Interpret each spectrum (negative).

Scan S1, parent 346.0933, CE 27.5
- Other peaks (below 20%): 331.0698 [C16H13NO7-•], 316.0460 [C15H10NO7- loss of C2H6], 315.0703, 284.0201, 240.0301, 195.0538 [C9H9NO4-•], 165.0068, 148.0042, 136.0405 [C7H6NO2-], 135.0285, 135.0090, 133.0170, 125.0246, 107.0140, 97.0296, 79.0190, 69.0346 [C4H5O-]
- Main peaks (above 20% of base peak): 346.0931 [C17H16NO7- precursor], 314.0672 [C16H12NO6- loss of CH4O], 299.0437 [C15H9NO6-•], 180.0303 [C8H6NO4-], 134.0249 [C7H4NO2-]
C17H16NO7-; most likely C17H17NO7 as [M-H]-. No structure assigned. Likely class: Benzene and substituted derivatives.

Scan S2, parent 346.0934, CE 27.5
- Other peaks (below 20%): 316.0465 [C15H10NO7- loss of C2H6], 315.0705, 300.0468, 240.0303, 213.0191, 212.0349, 210.0407 [C9H8NO5-], 181.0384 [C8H7NO4-•], 165.0064, 148.0404 [C8H6NO2-], 148.0041, 136.0406 [C7H6NO2-], 135.0089, 122.0252 [C6H4NO2-]
- Main peaks (above 20% of base peak): 346.0934 [C17H16NO7- precursor], 331.0700 [C16H13NO7-•], 314.0672 [C16H12NO6- loss of CH4O], 299.0438 [C15H9NO6-•], 284.0203, 195.0538 [C9H9NO4-•], 180.0303 [C8H6NO4-], 133.0171
C17H16NO7-; most likely C17H17NO7 as [M-H]-. No structure assigned. Likely class: Benzene and substituted derivatives.

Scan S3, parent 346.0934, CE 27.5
- Other peaks (below 20%): 316.0469 [C15H10NO7- loss of C2H6], 315.0708, 300.0487, 240.0307, 213.0194, 212.0357, 181.0380 [C8H7NO4-•], 165.0074, 148.0407 [C8H6NO2-], 148.0044, 136.0406 [C7H6NO2-], 135.0089, 122.0249 [C6H4NO2-], 107.0139
- Main peaks (above 20% of base peak): 346.0937 [C17H16NO7- precursor], 331.0703 [C16H13NO7-•], 314.0673 [C16H12NO6- loss of CH4O], 299.0438 [C15H9NO6-•], 284.0202, 195.0538 [C9H9NO4-•], 180.0305 [C8H6NO4-], 133.0172
C17H16NO7-; most likely C17H17NO7 as [M-H]-. No structure assigned. Likely class: Benzene and substituted derivatives.

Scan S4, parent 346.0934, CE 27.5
- Other peaks (below 20%): 331.0702, 316.0466 [C15H10NO7- loss of C2H6], 315.0707, 299.0438 [C15H9NO6-•], 270.0766, 256.0389, 255.0550, 241.0146, 238.0509 [C14H8NO3-], 223.0282, 213.0195, 195.0540, 181.0376, 149.0440, 134.0243, 65.9984
- Main peaks (above 20% of base peak): 346.0932 [C17H16NO7- precursor], 314.0673 [C16H12NO6- loss of CH4O], 180.0304 [C8H6NO4-], 149.0120, 148.0406 [C8H6NO2-], 133.0171
C17H16NO7-; most likely C17H17NO7 as [M-H]-. No structure assigned.

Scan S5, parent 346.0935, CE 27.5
- Other peaks (below 20%): 316.0462 [C15H10NO7- loss of C2H6], 315.0707, 300.0480, 241.0143, 240.0305, 213.0194, 212.0354, 181.0381 [C8H7NO4-•], 165.0070, 148.0405 [C8H6NO2-], 148.0043, 136.0405 [C7H6NO2-], 135.0090, 122.0250 [C6H4NO2-]
- Main peaks (above 20% of base peak): 346.0932 [C17H16NO7- precursor], 331.0699 [C16H13NO7-•], 314.0673 [C16H12NO6- loss of CH4O], 299.0437 [C15H9NO6-•], 284.0204, 195.0538 [C9H9NO4-•], 180.0304 [C8H6NO4-], 133.0171
C17H16NO7-; most likely C17H17NO7 as [M-H]-. No structure assigned.

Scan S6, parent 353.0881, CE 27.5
- Other peaks (below 20%): 192.0599, 161.0246 [C9H5O3-], 93.0347 [C6H5O-], 85.0296 [C4H5O2-]
- Main peaks (above 20% of base peak): 191.0563 [C7H11O6-]
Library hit: Chlorogenic Acid; C16H18O9; [M-H]-; O=C(C=Cc1ccc(O)c(O)c1)OC1CC(O)(C(=O)O)CC(O)C1O. Alternative with the same formula: 1-Caffeoylquinic acid (O=C(C=Cc1ccc(O)c(O)c1)OC1(C(=O)O)CC(O)C(O)C(O)C1).

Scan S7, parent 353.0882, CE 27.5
- Other peaks (below 20%): 192.0594, 161.0243 [C9H5O3-], 93.0348 [C6H5O-], 85.0296 [C4H5O2-]
- Main peaks (above 20% of base peak): 191.0563 [C7H11O6-]
[M-H]-, C16H18O9, C1C(O)C(O)C(OC(=O)C=Cc2ccc(O)c(O)c2)CC1(O)C(=O)O, Chlorogenic Acid [level 2] The isomer 1-Caffeoylquinic acid (O=C(C=Cc1ccc(O)c(O)c1)OC1(C(=O)O)CC(O)C(O)C(O)C1) fits about as well.

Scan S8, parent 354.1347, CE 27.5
- Other peaks (below 20%): 340.1147, 325.0912, 282.0912 [C17H14O4-•], 281.0710, 280.0617 [C16H10NO4- loss of C4H10O], 268.0967, 268.0693, 252.0427 [C15H8O4-•], 251.0344, 239.0715 [C15H11O3-], 224.0485 [C14H8O3-•], 196.0524, 69.9794, 61.9882
- Main peaks (above 20% of base peak): 354.1347 [C20H20NO5- precursor], 339.1112 [C19H17NO5-•], 324.0880 [C18H14NO5- loss of C2H6], 309.0642, 267.0665 [C16H11O4- loss of C4H9NO]
C20H20NO5-; most likely C20H21NO5 as [M-H]-. No structure assigned.

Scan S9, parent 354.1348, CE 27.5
- Other peaks (below 20%): 340.1147, 325.0911, 310.0684, 297.1140 [C18H17O4- loss of C2H3NO], 282.0919 [C20H12NO- loss of H8O4], 268.0690, 251.0348, 239.0717 [C15H11O3-], 238.0637, 237.0565, 223.0393, 196.0524
- Main peaks (above 20% of base peak): 354.1351 [C20H20NO5- precursor], 339.1114 [C19H17NO5-•], 324.0880 [C18H14NO5- loss of C2H6], 309.0648, 281.0683, 267.0665 [C16H11O4- loss of C4H9NO], 252.0428 [C15H8O4-•], 224.0483 [C14H8O3-•]
C20H20NO5-; most likely C20H21NO5 as [M-H]-. No structure assigned.

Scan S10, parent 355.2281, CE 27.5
- Other peaks (below 20%): 337.2184 [C23H29O2- loss of H2O], 311.2593, 180.1118, 164.1163, 133.1025 [C10H13-]
- Main peaks (above 20% of base peak): 355.2280 [C23H31O3- precursor], 179.1079 [C11H15O2-], 163.1130 [C11H15O-]
C23H31O3-; most likely C23H32O3 as [M-H]-. No structure assigned. Likely class: Benzene and substituted derivatives.
Candidates for C23H32O3 [M-H]-, with the chance of each: 7% Cc1cc(Cc2cc(C)cc(C(C)(C)CO)c2O)c(O)c(C(C)(C)C)c1 (in silico); 6% Cc1cc(Cc2cc(CO)cc(C(C)(C)C)c2O)c(O)c(C(C)(C)C)c1 (in silico); 87% something else

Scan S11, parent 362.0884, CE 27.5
- Other peaks (below 20%): 362.0872 [C17H16NO8- precursor], 347.0643, 331.0663, 316.0417, 300.0148, 272.0190, 271.0485, 256.0252, 244.0250, 228.0303, 208.0247, 151.0043, 150.0196, 149.9960, 124.0168, 123.0088, 120.0091
- Main peaks (above 20% of base peak): 330.0619 [C16H12NO7- loss of CH4O], 315.0386 [C15H9NO7-•], 164.0355 [C8H6NO3-], 149.0119, 148.0042
C17H16NO8-; most likely C17H17NO8 as [M-H]-. No structure assigned.

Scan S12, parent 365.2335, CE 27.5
- Other peaks (below 20%): 278.2216, 105.0194 [C3H5O4-], 59.0138
- Main peaks (above 20% of base peak): 277.2174 [C18H29O2- loss of C3H4O3]
C21H33O5-; most likely C21H34O5 as [M-H]-. No structure assigned.

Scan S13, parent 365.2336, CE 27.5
- Other peaks (below 20%): 292.2001, 195.1393 [C12H19O2-], 167.1077, 111.0817 [C7H11O-], 59.0137
- Main peaks (above 20% of base peak): 291.1969 [C18H27O3- loss of C3H6O2]
Ion formula C21H33O5-; adduct and structure open.

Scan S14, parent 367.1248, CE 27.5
- Other peaks (below 20%): 367.1256 [C14H23O11- precursor], 265.0931 [C10H17O8-], 160.0405, 159.0303, 143.0350, 113.0245 [C5H5O3-], 99.0091, 85.0295 [C4H5O2-], 83.0140, 73.0295 [C3H5O2-], 71.0139 [C3H3O2-], 55.0187
- Main peaks (above 20% of base peak): 223.0825 [C8H15O7-], 161.0446, 125.0246 [C6H5O3-], 101.0245 [C4H5O3-], 99.0453 [C5H7O2-], 59.0138 [C2H3O2-], 57.0345 [C3H5O-]
Ion formula C14H23O11-; adduct and structure open. Likely class: Saccharolipids.

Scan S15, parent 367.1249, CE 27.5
- Other peaks (below 20%): 367.1259 [C14H23O11- precursor], 265.0920 [C10H17O8-], 168.9989, 160.0406, 159.0300, 143.0355 [C6H7O4-], 113.0248 [C5H5O3-], 111.0088 [C5H3O3-], 99.0086, 89.0245, 87.0089, 85.0297 [C4H5O2-], 83.0141 [C4H3O2-], 73.0296 [C3H5O2-], 71.0139 [C3H3O2-]
- Main peaks (above 20% of base peak): 223.0827 [C8H15O7-], 161.0449 [C6H9O5-], 125.0246 [C6H5O3-], 101.0246 [C4H5O3-], 99.0453 [C5H7O2-], 59.0139 [C2H3O2-], 57.0346 [C3H5O-]
Ion formula C14H23O11-; adduct and structure open. Likely class: Saccharolipids.

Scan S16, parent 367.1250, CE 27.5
- Other peaks (below 20%): 367.1236 [C14H23O11- precursor], 265.0931 [C10H17O8-], 261.0763, 217.0868 [C13H13O3-], 202.9434, 202.0636 [C12H10O3-•], 187.0402 [C11H7O3-], 151.0400 [C8H7O3-], 113.0248 [C5H5O3-], 89.0247 [C3H5O3-], 85.0295 [C4H5O2-], 73.0295 [C3H5O2-]
- Main peaks (above 20% of base peak): 223.0824 [C8H15O7-], 161.0452 [C6H9O5-], 143.0351 [C6H7O4-], 125.0247 [C6H5O3-], 111.0089 [C5H3O3-], 101.0245 [C4H5O3-], 99.0452 [C5H7O2-], 71.0139 [C3H3O2-], 59.0138 [C2H3O2-], 57.0345 [C3H5O-]
Ion formula C14H23O11-; adduct and structure open. Likely class: Saccharolipids.

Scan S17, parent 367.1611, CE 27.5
- Other peaks (below 20%): 236.1223, 159.0303 [C6H7O5-], 143.0347, 131.0350, 125.0247, 99.0089 [C4H3O3-], 97.0294, 95.0140, 89.0246 [C3H5O3-], 87.0087 [C3H3O3-], 83.0140 [C4H3O2-], 57.0344 [C3H5O-], 55.0189 [C3H3O-]
- Main peaks (above 20% of base peak): 367.1611 [C15H27O10- precursor], 235.1189 [C10H19O6-], 161.0457 [C6H9O5-], 113.0246 [C5H5O3-], 101.0245 [C4H5O3-], 85.0296 [C4H5O2-], 73.0295 [C3H5O2-], 71.0139 [C3H3O2-], 59.0138 [C2H3O2-]
Ion formula C15H27O10-; adduct and structure open.

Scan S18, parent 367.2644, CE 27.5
- Other peaks (below 20%): 328.1681, 295.1709, 206.1631, 150.1008, 133.0660 [C9H9O-]
- Main peaks (above 20% of base peak): 367.2643 [C25H35O2- precursor], 205.1600 [C14H21O-], 149.0973 [C10H13O-]
C25H35O2-; most likely C25H36O2 as [M-H]-. No structure assigned. Likely class: Benzene and substituted derivatives.
Candidates for C25H36O2 [M-H]-, with the chance of each: 18% CC(C)(C)CC(C)(C)c1ccc(O)c(Cc2cc(C(C)(C)C)ccc2O)c1 (in silico); 4% CC(C)(C)c1cc(Cc2cccc(C(C)(C)C)c2O)c(O)c(C(C)(C)C)c1; 3% CC(C)(C)c1ccc(O)c(Cc2cc(C(C)(C)C)cc(C(C)(C)C)c2O)c1 (in silico); 75% something else

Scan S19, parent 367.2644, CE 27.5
- Other peaks (below 20%): 206.1633, 150.1006, 133.0661
- Main peaks (above 20% of base peak): 367.2643 [C25H35O2- precursor], 205.1599 [C14H21O-], 149.0974 [C10H13O-]
C25H35O2-; most likely C25H36O2 as [M-H]-. No structure assigned. Likely class: Benzene and substituted derivatives.
Candidates for C25H36O2 [M-H]-, with the chance of each: 18% CC(C)(C)CC(C)(C)c1ccc(O)c(Cc2cc(C(C)(C)C)ccc2O)c1 (in silico); 4% CC(C)(C)c1cc(Cc2cccc(C(C)(C)C)c2O)c(O)c(C(C)(C)C)c1; 3% CC(C)(C)c1ccc(O)c(Cc2cc(C(C)(C)C)cc(C(C)(C)C)c2O)c1 (in silico); 75% something else

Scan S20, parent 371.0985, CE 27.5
- Other peaks (below 20%): 250.0647, 231.0509 [C9H11O7-], 175.0253 [C6H7O6-], 122.0330, 117.0193 [C4H5O4-], 115.0038 [C4H3O4-], 99.0088 [C4H3O3-], 95.0139 [C5H3O2-], 89.0247 [C3H5O3-], 87.0089 [C3H3O3-], 75.0088 [C2H3O3-], 73.0294 [C3H5O2-], 72.9930 [C2HO3-], 71.0139 [C3H3O2-], 68.9983 [C3HO2-], 57.0345 [C3H5O-]
- Main peaks (above 20% of base peak): 371.0982 [C16H19O10- precursor], 249.0616 [C9H13O8-], 121.0297 [C7H5O2-], 113.0246 [C5H5O3-], 85.0296 [C4H5O2-], 59.0138 [C2H3O2-]
C16H20O10, seen as [M-H]-. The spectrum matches 6-(3-benzoyloxy-2-hydroxypropoxy)-3,4,5-trihydroxyoxane-2-carboxylic acid, c1ccccc1C(=O)OCC(O)COC1OC(C(=O)O)C(O)C(O)C1O (MSI level 2). A positional isomer or stereoisomer could give the same spectrum.

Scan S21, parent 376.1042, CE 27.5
- Other peaks (below 20%): 345.0810, 330.0554, 315.0348, 270.0410 [C14H8NO5-], 256.0012, 243.0299 [C13H7O5-], 237.1100, 228.0062, 227.0225, 222.1581, 221.1543, 163.9993, 148.0400 [C8H6NO2-], 136.0040, 133.0170, 99.9258, 59.0141 [C2H3O2-]
- Main peaks (above 20% of base peak): 344.0776 [C17H14NO7- loss of CH4O], 329.0543 [C16H11NO7-•], 314.0310 [C15H8NO7- loss of C3H10O], 271.0241, 255.0177
Ion formula probably C18H18NO8-.

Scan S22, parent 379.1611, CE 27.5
- Other peaks (below 20%): 319.1400 [C14H23O8- loss of C2H4O2], 248.1226, 161.0458 [C6H9O5-], 159.0302, 143.0347, 135.0454, 131.0348, 119.0351, 99.0089 [C4H3O3-], 95.0139, 89.0245 [C3H5O3-], 85.0296 [C4H5O2-], 83.0140 [C4H3O2-], 57.0345, 55.0188 [C3H3O-]
- Main peaks (above 20% of base peak): 379.1612 [C16H27O10- precursor], 247.1189 [C11H19O6-], 113.0247 [C5H5O3-], 101.0245 [C4H5O3-], 73.0296 [C3H5O2-], 71.0139 [C3H3O2-], 59.0139 [C2H3O2-]
The ion is best explained as C16H27O10-.

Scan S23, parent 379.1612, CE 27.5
- Other peaks (below 20%): 379.1636 [C16H27O10- precursor], 161.0459 [C6H9O5-], 125.0246 [C6H5O3-], 113.0247 [C5H5O3-], 89.0246, 85.0296 [C4H5O2-], 83.0140, 73.0296 [C3H5O2-], 71.0139 [C3H3O2-]
- Main peaks (above 20% of base peak): 235.1190 [C10H19O6-], 101.0245 [C4H5O3-], 99.0453 [C5H7O2-], 59.0139 [C2H3O2-], 57.0345 [C3H5O-]
Ion formula C16H27O10-; adduct and structure open. Likely class: Saccharolipids.

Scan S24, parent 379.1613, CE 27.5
- Other peaks (below 20%): 251.0782, 247.1196 [C11H19O6-], 191.0563 [C7H11O6-], 179.0560 [C6H11O6-], 161.0460 [C6H9O5-], 143.0354, 131.0352 [C5H7O4-], 125.0250, 119.0352 [C4H7O4-], 113.0246 [C5H5O3-], 99.0089 [C4H3O3-], 90.0281, 87.0090, 85.0295 [C4H5O2-], 83.0140, 73.0295 [C3H5O2-]
- Main peaks (above 20% of base peak): 379.1613 [C16H27O10- precursor], 149.0458 [C5H9O5-], 101.0245 [C4H5O3-], 89.0245 [C3H5O3-], 71.0139 [C3H3O2-], 59.0138 [C2H3O2-]
Ion formula C16H27O10-; adduct and structure open. Likely class: Fatty Acyls.

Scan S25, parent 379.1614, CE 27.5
- Other peaks (below 20%): 235.1409, 161.0457 [C6H9O5-], 125.0245 [C6H5O3-], 113.0245 [C5H5O3-], 100.0488, 85.0296 [C4H5O2-], 83.0140, 81.0347, 73.0295 [C3H5O2-], 71.0139 [C3H3O2-]
- Main peaks (above 20% of base peak): 235.1191 [C10H19O6-], 101.0246 [C4H5O3-], 99.0453 [C5H7O2-], 59.0138 [C2H3O2-], 57.0345 [C3H5O-]
C16H27O10-; most likely C16H28O10 as [M-H]-. No structure assigned. Likely class: Saccharolipids.
Candidates for C16H28O10 [M-H]-, with the chance of each: 12% CCC(C)OC1OC(COC(=O)CC(C)(O)CC(=O)O)C(O)C(O)C1O (in silico); 5% CC(C)COC1OC(COC(=O)CC(C)(O)CC(=O)O)C(O)C(O)C1O (in silico); 83% something else

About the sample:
Source given for the study: Aconitum carmichaelii
Instrument: Q Exactive
Study: Reference metabolome of Aconitum carmichaelii, several tissues, redundant spectra removed
